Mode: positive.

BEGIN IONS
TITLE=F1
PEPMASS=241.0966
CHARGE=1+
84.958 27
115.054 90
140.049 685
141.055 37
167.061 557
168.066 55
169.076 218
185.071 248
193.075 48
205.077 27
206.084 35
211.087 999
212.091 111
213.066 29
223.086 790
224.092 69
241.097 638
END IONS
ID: Ion C14H13N2O2+, likely [M+H]+ of C14H12N2O2; structure open. (p = 1.00). Retention time: 6.7 min.
Peak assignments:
m/z 115.054 C9H7+ (loss of C5H6N2O2)
m/z 140.049 C10H6N+ (loss of C4H7NO2)
m/z 167.061 C11H7N2+ (loss of C3H6O2)
m/z 169.076 C11H9N2+ (loss of C3H4O2)
m/z 185.071 C11H9N2O+ (loss of C3H4O)
m/z 211.087 C13H11N2O+ (loss of CH2O)
m/z 241.097 precursor
Possible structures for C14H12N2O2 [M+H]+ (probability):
3-hydroxy-1-(9H-pyrido[3,4-b]indol-1-yl)propan-1-one, O=C(CCO)c1nccc2c1[nH]c1ccccc12 (in silico), p=0.19
something else, p=0.81

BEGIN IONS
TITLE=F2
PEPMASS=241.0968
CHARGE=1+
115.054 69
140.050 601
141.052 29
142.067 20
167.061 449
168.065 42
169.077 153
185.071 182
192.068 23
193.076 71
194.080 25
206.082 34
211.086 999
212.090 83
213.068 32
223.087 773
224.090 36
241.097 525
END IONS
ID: Ion C14H13N2O2+, likely [M+H]+ of C14H12N2O2; structure open. (p = 1.00). Retention time: 6.7 min.
Peak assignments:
m/z 115.054 C9H7+ (loss of C5H6N2O2)
m/z 140.050 C10H6N+ (loss of C4H7NO2)
m/z 167.061 C11H7N2+ (loss of C3H6O2)
m/z 169.077 C11H9N2+ (loss of C3H4O2)
m/z 185.071 C11H9N2O+ (loss of C3H4O)
m/z 193.076 C13H9N2+ (loss of CH4O2)
m/z 211.086 C13H11N2O+ (loss of CH2O)
m/z 223.087 C14H11N2O+ (loss of H2O)
m/z 241.097 precursor
Possible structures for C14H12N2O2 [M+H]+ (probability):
3-hydroxy-1-(9H-pyrido[3,4-b]indol-1-yl)propan-1-one, O=C(CCO)c1nccc2c1[nH]c1ccccc12 (in silico), p=0.19
something else, p=0.81

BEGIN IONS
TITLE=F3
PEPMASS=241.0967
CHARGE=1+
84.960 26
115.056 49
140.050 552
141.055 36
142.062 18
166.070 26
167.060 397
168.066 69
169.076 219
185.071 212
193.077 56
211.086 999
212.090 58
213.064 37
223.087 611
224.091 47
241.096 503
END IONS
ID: Ion C14H13N2O2+, likely [M+H]+ of C14H12N2O2; structure open. (p = 1.00). Retention time: 6.7 min.
Peak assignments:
m/z 140.050 C10H6N+ (loss of C4H7NO2)
m/z 167.060 C11H7N2+ (loss of C3H6O2)
m/z 169.076 C11H9N2+ (loss of C3H4O2)
m/z 185.071 C11H9N2O+ (loss of C3H4O)
m/z 193.077 C13H9N2+ (loss of CH4O2)
m/z 211.086 C13H11N2O+ (loss of CH2O)
m/z 223.087 C14H11N2O+ (loss of H2O)
m/z 241.096 precursor
Possible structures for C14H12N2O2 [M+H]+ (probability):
3-hydroxy-1-(9H-pyrido[3,4-b]indol-1-yl)propan-1-one, O=C(CCO)c1nccc2c1[nH]c1ccccc12 (in silico), p=0.19
something else, p=0.81

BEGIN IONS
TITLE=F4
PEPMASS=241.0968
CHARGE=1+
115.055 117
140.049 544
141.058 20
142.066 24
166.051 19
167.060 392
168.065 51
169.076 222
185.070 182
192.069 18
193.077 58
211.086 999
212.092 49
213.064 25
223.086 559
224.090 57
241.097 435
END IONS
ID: Ion C14H13N2O2+, likely [M+H]+ of C14H12N2O2; structure open. (p = 1.00). Retention time: 6.7 min.
Peak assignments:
m/z 115.055 C9H7+ (loss of C5H6N2O2)
m/z 140.049 C10H6N+ (loss of C4H7NO2)
m/z 167.060 C11H7N2+ (loss of C3H6O2)
m/z 169.076 C11H9N2+ (loss of C3H4O2)
m/z 193.077 C13H9N2+ (loss of CH4O2)
m/z 211.086 C13H11N2O+ (loss of CH2O)
m/z 223.086 C14H11N2O+ (loss of H2O)
m/z 241.097 precursor
Possible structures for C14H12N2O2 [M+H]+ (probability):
3-hydroxy-1-(9H-pyrido[3,4-b]indol-1-yl)propan-1-one, O=C(CCO)c1nccc2c1[nH]c1ccccc12 (in silico), p=0.19
something else, p=0.81

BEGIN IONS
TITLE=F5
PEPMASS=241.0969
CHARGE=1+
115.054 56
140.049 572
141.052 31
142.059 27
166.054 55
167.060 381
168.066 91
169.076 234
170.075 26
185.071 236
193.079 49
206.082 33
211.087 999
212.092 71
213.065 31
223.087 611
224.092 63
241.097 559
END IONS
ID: Ion C14H13N2O2+, likely [M+H]+ of C14H12N2O2; structure open. (p = 1.00). Retention time: 6.7 min.
Peak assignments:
m/z 115.054 C9H7+ (loss of C5H6N2O2)
m/z 140.049 C10H6N+ (loss of C4H7NO2)
m/z 167.060 C11H7N2+ (loss of C3H6O2)
m/z 169.076 C11H9N2+ (loss of C3H4O2)
m/z 185.071 C11H9N2O+ (loss of C3H4O)
m/z 211.087 C13H11N2O+ (loss of CH2O)
m/z 223.087 C14H11N2O+ (loss of H2O)
m/z 241.097 precursor
Possible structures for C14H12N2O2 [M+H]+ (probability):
3-hydroxy-1-(9H-pyrido[3,4-b]indol-1-yl)propan-1-one, O=C(CCO)c1nccc2c1[nH]c1ccccc12 (in silico), p=0.19
something else, p=0.81

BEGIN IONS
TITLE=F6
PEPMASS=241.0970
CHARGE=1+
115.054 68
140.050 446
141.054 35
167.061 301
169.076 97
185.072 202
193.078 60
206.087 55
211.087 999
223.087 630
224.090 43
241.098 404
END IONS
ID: Ion C14H13N2O2+, likely [M+H]+ of C14H12N2O2; structure open. (p = 1.00). Retention time: 6.7 min.
Peak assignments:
m/z 115.054 C9H7+ (loss of C5H6N2O2)
m/z 140.050 C10H6N+ (loss of C4H7NO2)
m/z 167.061 C11H7N2+ (loss of C3H6O2)
m/z 169.076 C11H9N2+ (loss of C3H4O2)
m/z 185.072 C11H9N2O+ (loss of C3H4O)
m/z 211.087 C13H11N2O+ (loss of CH2O)
m/z 223.087 C14H11N2O+ (loss of H2O)
m/z 241.098 precursor
Possible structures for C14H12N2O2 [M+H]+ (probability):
3-hydroxy-1-(9H-pyrido[3,4-b]indol-1-yl)propan-1-one, O=C(CCO)c1nccc2c1[nH]c1ccccc12 (in silico), p=0.19
something else, p=0.81

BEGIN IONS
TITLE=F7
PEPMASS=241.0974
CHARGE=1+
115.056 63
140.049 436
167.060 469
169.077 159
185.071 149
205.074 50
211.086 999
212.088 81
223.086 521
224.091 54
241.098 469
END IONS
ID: Ion C14H13N2O2+, likely [M+H]+ of C14H12N2O2; structure open. (p = 1.00). Retention time: 6.7 min.
Peak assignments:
m/z 167.060 C11H7N2+ (loss of C3H6O2)
m/z 169.077 C11H9N2+ (loss of C3H4O2)
m/z 185.071 C11H9N2O+ (loss of C3H4O)
m/z 211.086 C13H11N2O+ (loss of CH2O)
m/z 223.086 C14H11N2O+ (loss of H2O)
m/z 241.098 precursor
Possible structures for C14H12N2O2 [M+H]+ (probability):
3-hydroxy-1-(9H-pyrido[3,4-b]indol-1-yl)propan-1-one, O=C(CCO)c1nccc2c1[nH]c1ccccc12 (in silico), p=0.19
something else, p=0.81

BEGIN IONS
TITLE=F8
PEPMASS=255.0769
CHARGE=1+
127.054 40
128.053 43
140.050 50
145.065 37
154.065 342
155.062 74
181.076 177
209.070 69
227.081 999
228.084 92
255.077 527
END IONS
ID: Ion C14H11N2O3+, likely [M+H]+ of C14H10N2O3; structure open. (p = 0.97). Retention time: 7.3 min.
Peak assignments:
m/z 140.050 C10H6N+ (loss of C4H5NO3)
m/z 154.065 C11H8N+ (loss of C3H3NO3)
m/z 181.076 C12H9N2+ (loss of C2H2O3)
m/z 209.070 C13H9N2O+ (loss of CH2O2)
m/z 227.081 C13H11N2O2+ (loss of CO)
m/z 255.077 precursor
Possible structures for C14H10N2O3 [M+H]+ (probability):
9H-Pyrido(3,4-b)indole-3-carboxylic acid, 1-acetyl-, CC(=O)c1nc(C(=O)O)cc2c1[nH]c1ccccc12, p=0.15
O=C(O)c1cc2c([nH]c3ccccc32)c(C=CO)n1 (in silico), p=0.10
something else, p=0.75

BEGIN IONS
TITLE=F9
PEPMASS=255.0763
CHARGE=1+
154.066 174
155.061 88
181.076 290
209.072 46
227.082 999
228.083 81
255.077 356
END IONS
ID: The ion is C14H11N2O3+. (p = 1.00). Retention time: 7.3 min.
Peak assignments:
m/z 154.066 C11H8N+ (loss of C3H3NO3)
m/z 155.061 C10H7N2+ (loss of C4H4O3)
m/z 181.076 C12H9N2+ (loss of C2H2O3)
m/z 209.072 C13H9N2O+ (loss of CH2O2)
m/z 227.082 C13H11N2O2+ (loss of CO)
m/z 255.077 precursor

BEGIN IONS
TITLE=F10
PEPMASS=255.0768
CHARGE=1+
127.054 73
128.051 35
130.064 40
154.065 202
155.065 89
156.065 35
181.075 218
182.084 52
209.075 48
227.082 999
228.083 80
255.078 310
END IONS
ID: Ion C14H11N2O3+, likely [M+H]+ of C14H10N2O3; structure open. (p = 0.97). Retention time: 7.3 min.
Peak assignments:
m/z 127.054 C10H7+ (loss of C4H4N2O3)
m/z 154.065 C11H8N+ (loss of C3H3NO3)
m/z 227.082 C13H11N2O2+ (loss of CO)
m/z 255.078 precursor
Possible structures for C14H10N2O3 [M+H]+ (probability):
9H-Pyrido(3,4-b)indole-3-carboxylic acid, 1-acetyl-, CC(=O)c1nc(C(=O)O)cc2c1[nH]c1ccccc12, p=0.15
O=C(O)c1cc2c([nH]c3ccccc32)c(C=CO)n1 (in silico), p=0.10
something else, p=0.75

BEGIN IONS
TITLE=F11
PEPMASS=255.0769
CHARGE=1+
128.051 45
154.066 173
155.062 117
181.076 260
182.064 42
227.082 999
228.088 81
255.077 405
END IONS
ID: Ion C14H11N2O3+, likely [M+H]+ of C14H10N2O3; structure open. (p = 0.98). Retention time: 7.3 min.
Peak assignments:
m/z 154.066 C11H8N+ (loss of C3H3NO3)
m/z 181.076 C12H9N2+ (loss of C2H2O3)
m/z 227.082 C13H11N2O2+ (loss of CO)
m/z 255.077 precursor
Possible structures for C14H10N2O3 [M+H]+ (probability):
O=C(O)c1cc2c([nH]c3ccccc32)c(C=CO)n1 (in silico), p=0.06
9H-Pyrido(3,4-b)indole-3-carboxylic acid, 1-acetyl-, CC(=O)c1nc(C(=O)O)cc2c1[nH]c1ccccc12, p=0.06
5-methyl-4-oxo-1H-1,10-phenanthroline-2-carboxylic acid, Cc1cc2cccnc2c2[nH]c(C(=O)O)cc(=O)c12, p=0.03
something else, p=0.85

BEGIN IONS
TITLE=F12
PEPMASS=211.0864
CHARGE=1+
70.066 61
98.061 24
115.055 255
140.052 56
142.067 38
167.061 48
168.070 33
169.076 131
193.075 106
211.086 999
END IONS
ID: Ion C13H11N2O+, likely [M+H]+ of C13H10N2O; structure open. (p = 0.97). Retention time: 7.6 min.
Peak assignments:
m/z 115.055 C9H7+ (loss of C4H4N2O)
m/z 167.061 C11H7N2+ (loss of C2H4O)
m/z 169.076 C11H9N2+ (loss of C2H2O)
m/z 193.075 C13H9N2+ (loss of H2O)
m/z 211.086 precursor
Possible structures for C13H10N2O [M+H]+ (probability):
1-acetyl beta carboline, CC(=O)c1nccc2c1[nH]c1ccccc12, p=0.18
1-(1H-perimidin-2-yl)ethanone, CC(=O)C1=Nc2cccc3cccc(c23)N1, p=0.04
something else, p=0.78

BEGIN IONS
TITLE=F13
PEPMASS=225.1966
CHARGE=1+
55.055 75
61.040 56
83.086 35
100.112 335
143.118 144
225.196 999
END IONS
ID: Dicyclohexylurea, O=C(NC1CCCCC1)NC1CCCCC1; C13H24N2O, [M+H]+. No standard was run. (p = 0.99). Retention time: 8.0 min.
Peak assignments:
m/z 55.055 C4H7+ (loss of C9H18N2O)
m/z 83.086 C6H11+ (piece *C1CCCCC1)
m/z 100.112 C6H14N+ (piece *NC1CCCCC1)
m/z 143.118 C7H15N2O+ (piece *NC(=O)NC1CCCCC1)
m/z 225.196 precursor
Possible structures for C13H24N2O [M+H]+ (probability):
Dicyclohexylurea, O=C(NC1CCCCC1)NC1CCCCC1, p=0.99
something else, p=0.01

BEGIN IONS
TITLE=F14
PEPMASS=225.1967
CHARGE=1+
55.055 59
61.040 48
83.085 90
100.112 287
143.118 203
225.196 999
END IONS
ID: Dicyclohexylurea, C13H24N2O, [M+H]+, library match (level 2). SMILES O=C(NC1CCCCC1)NC1CCCCC1. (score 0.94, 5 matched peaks). Retention time: 8.0 min.
Peak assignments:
m/z 55.055 C4H7+ (loss of C9H18N2O)
m/z 83.085 C6H11+ (piece *C1CCCCC1)
m/z 100.112 C6H14N+ (piece *NC1CCCCC1)
m/z 143.118 C7H15N2O+ (piece *NC(=O)NC1CCCCC1)
m/z 225.196 precursor

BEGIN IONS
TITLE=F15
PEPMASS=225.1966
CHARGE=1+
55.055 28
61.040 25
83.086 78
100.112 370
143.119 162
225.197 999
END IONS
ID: Dicyclohexylurea, O=C(NC1CCCCC1)NC1CCCCC1; C13H24N2O, [M+H]+. No standard was run. Class: Organic carbonic acids and derivatives. (p = 0.99). Retention time: 8.0 min.
Peak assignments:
m/z 83.086 C6H11+ (piece *C1CCCCC1)
m/z 100.112 C6H14N+ (piece *NC1CCCCC1)
m/z 143.119 C7H15N2O+ (piece *NC(=O)NC1CCCCC1)
m/z 225.197 precursor
Possible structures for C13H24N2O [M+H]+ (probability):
Dicyclohexylurea, O=C(NC1CCCCC1)NC1CCCCC1, p=0.99
something else, p=0.01

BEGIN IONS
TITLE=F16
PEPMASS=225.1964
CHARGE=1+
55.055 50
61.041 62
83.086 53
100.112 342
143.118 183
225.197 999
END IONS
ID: Dicyclohexylurea, O=C(NC1CCCCC1)NC1CCCCC1; C13H24N2O, [M+H]+. No standard was run. (p = 0.99). Retention time: 8.0 min.
Peak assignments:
m/z 83.086 C6H11+ (piece *C1CCCCC1)
m/z 100.112 C6H14N+ (piece *NC1CCCCC1)
m/z 143.118 C7H15N2O+ (piece *NC(=O)NC1CCCCC1)
m/z 225.197 precursor
Possible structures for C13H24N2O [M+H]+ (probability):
Dicyclohexylurea, O=C(NC1CCCCC1)NC1CCCCC1, p=0.99
something else, p=0.01

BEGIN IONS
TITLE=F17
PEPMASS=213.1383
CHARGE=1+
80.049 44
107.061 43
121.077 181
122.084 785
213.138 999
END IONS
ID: Ion C14H17N2+, likely [M+H]+ of C14H16N2; structure open. (p = 0.99). Retention time: 8.2 min.
Peak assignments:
m/z 80.049 C5H6N+ (loss of C9H11N)
m/z 107.061 C6H7N2+ (loss of C8H10)
m/z 122.084 C7H10N2+•
m/z 213.138 precursor
Possible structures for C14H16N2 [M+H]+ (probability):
3,5-dimethyl-2-(2-phenylethyl)pyrazine, Cc1cnc(CCc2ccccc2)c(C)n1, p=0.09
2,5-dimethyl-3-(2-phenylethyl)pyrazine, Cc1cnc(C)c(CCc2ccccc2)n1 (in silico), p=0.03
something else, p=0.88

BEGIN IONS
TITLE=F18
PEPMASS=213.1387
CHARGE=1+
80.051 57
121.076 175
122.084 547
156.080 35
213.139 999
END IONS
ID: Ion C14H17N2+, likely [M+H]+ of C14H16N2; structure open. (p = 0.93). Retention time: 8.2 min.
Peak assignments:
m/z 121.076 C7H9N2+ (loss of C7H8)
m/z 122.084 C7H10N2+•
m/z 156.080 C11H10N+ (loss of C3H7N)
m/z 213.139 precursor

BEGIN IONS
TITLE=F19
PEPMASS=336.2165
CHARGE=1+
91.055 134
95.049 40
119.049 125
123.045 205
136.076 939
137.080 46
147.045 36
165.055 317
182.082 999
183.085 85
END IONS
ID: Neutral formula C19H29NO4 ([M+H]+); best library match C10:0 N-Acyl Tyrosine, SMILES CCCCCCCCCC(=O)NC(Cc1ccc(O)cc1)C(=O)O. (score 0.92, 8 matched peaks). Retention time: 8.6 min.
Peak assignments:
m/z 91.055 C7H7+ benzyl/tropylium
m/z 95.049 C6H7O+ (piece *c1ccc(O)cc1)
m/z 119.049 C8H7O+
m/z 123.045 C7H7O2+
m/z 136.076 C8H10NO+ tyrosine immonium
m/z 147.045 C9H7O2+ (loss of C10H23NO2)
m/z 165.055 C9H9O3+ (piece *C(Cc1ccc(O)cc1)C(=O)O)
m/z 182.082 C9H12NO3+ (piece *NC(Cc1ccc(O)cc1)C(=O)O)

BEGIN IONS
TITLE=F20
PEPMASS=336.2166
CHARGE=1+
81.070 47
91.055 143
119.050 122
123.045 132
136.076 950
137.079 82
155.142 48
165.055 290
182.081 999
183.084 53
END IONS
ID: Putatively C10:0 N-Acyl Tyrosine (C19H29NO4, [M+H]+): CCCCCCCCCC(=O)NC(Cc1ccc(O)cc1)C(=O)O. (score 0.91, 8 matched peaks). Retention time: 8.6 min.
Peak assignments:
m/z 81.070 C6H9+
m/z 91.055 C7H7+ benzyl/tropylium
m/z 119.050 C8H7O+
m/z 123.045 C7H7O2+
m/z 136.076 C8H10NO+ tyrosine immonium
m/z 165.055 C9H9O3+ (piece *C(Cc1ccc(O)cc1)C(=O)O)
m/z 182.081 C9H12NO3+ (piece *NC(Cc1ccc(O)cc1)C(=O)O)

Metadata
Instrument: ESI-qQTOF Impact II
Method: positive mode UPLC-MS/MS
Medium: TSBY
Run type: medium control
Extract: ethyl acetate crude extract
Study: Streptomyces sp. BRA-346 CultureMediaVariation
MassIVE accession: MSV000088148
